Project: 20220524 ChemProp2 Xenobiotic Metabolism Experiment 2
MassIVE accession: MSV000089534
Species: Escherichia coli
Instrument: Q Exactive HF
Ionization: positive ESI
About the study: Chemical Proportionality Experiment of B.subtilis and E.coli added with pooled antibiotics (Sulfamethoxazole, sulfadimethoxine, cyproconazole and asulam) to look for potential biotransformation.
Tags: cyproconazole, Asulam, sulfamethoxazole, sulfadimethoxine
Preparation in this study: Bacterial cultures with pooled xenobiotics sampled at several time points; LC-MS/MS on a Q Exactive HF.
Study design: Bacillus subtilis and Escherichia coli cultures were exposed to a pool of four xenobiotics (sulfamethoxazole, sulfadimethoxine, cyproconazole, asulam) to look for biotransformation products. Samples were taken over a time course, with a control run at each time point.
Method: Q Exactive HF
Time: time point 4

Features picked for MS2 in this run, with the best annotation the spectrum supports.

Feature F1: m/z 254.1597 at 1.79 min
85.0289: 100 C4H5O2+
145.0494: 60
163.0597: 50
127.0390: 36 C6H7O3+
69.0340: 17 C4H5O+
156.0108: 13
91.0392: 10 C3H7O3+
97.0287: 8 C5H5O2+
108.0440: 8
61.0291: 8 C2H5O2+
109.0284: 7 C6H5O2+
93.0578: 6
93.0510: 6
148.0896: 6
58.9683: 5
Assignment: C10H24NO6+; most likely C10H20O6 as [M+NH4]+. No structure assigned.
Candidates for C10H20O6 [M+NH4]+, with the chance of each: Butyl-a-glucopyranoside, CCCCOC1OC(CO)C(O)C(O)C1O (29%); 2-butan-2-yloxy-6-(hydroxymethyl)oxane-3,4,5-triol, CCC(C)OC1OC(CO)C(O)C(O)C1O (9%); 2-(hydroxymethyl)-6-(2-methylpropoxy)oxane-3,4,5-triol, CC(C)COC1OC(CO)C(O)C(O)C1O (7%); n-butyl-beta-d-fructopyranoside, CCCCOC1(CO)OCC(O)C(O)C1O (3%); not listed (52%)

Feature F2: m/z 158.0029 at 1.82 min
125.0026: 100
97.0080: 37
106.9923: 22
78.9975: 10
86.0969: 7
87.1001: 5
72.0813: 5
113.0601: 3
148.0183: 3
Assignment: Unassigned.

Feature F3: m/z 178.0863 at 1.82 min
160.0756: 100 C10H10NO+ (H2O lost)
132.0808: 42 C9H10N+ (CH2O2 lost)
178.0859: 40 C10H12NO2+ precursor
132.0443: 23 C8H6NO+ (C2H6O lost)
88.0220: 17
118.0653: 9 C8H8N+ (C2H4O2 lost)
142.0651: 7 C10H8N+ (2 H2O lost)
119.0495: 4 C8H7O+ (C2H5NO lost)
120.0802: 3
150.0550: 3
Assignment: C10H12NO2+; most likely C10H11NO2 as [M+H]+. No structure assigned.
Candidates for C10H11NO2 [M+H]+, with the chance of each: 3-(2-hydroxyethyl)-1,3-dihydroindol-2-one, O=C1Nc2ccccc2C1CCO (9%); 3-hydroxy-1,3,4,5-tetrahydro-1-benzazepin-2-one, O=C1Nc2ccccc2CCC1O (8%); 3a-Hydroxyfuroindoline, OC12CCOC1Nc1ccccc12 (4%); CC1c2ccccc2NC(=O)C1O (in silico) (3%); not listed (76%)

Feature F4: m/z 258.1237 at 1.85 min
258.1235: 100 C14H16N3O2+ precursor
120.0809: 91 C8H10N+
230.1289: 65 C13H16N3O+ (CO lost)
186.0916: 19 C12H12NO+ (C2H4N2O lost)
147.0914: 14 C9H11N2+
234.9506: 14
84.0445: 12 C4H6NO+
213.1015: 11 C13H13N2O+ (CH3NO lost)
111.0552: 11 C5H7N2O+
224.1283: 9
235.0871: 9
91.0547: 7 C7H7+
167.0670: 5
204.2390: 5
215.8813: 5
60.0381: 5
Assignment: The ion is C14H16N3O2+. Class: Carboxylic acids and derivatives.

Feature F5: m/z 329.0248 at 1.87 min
301.0301: 100 C10H9N2O9+ (CO lost)
283.0195: 61 C10H7N2O8+ (CH2O2 lost)
189.9986: 29 C5H4NO7+
171.9879: 15
253.0266: 15
141.9953: 10
181.0973: 8
146.8853: 6
301.0694: 6
81.0062: 4
Assignment: Formula C11H8N2O10 ([M+H]+), rings plus double bonds: 9. No structure assigned.
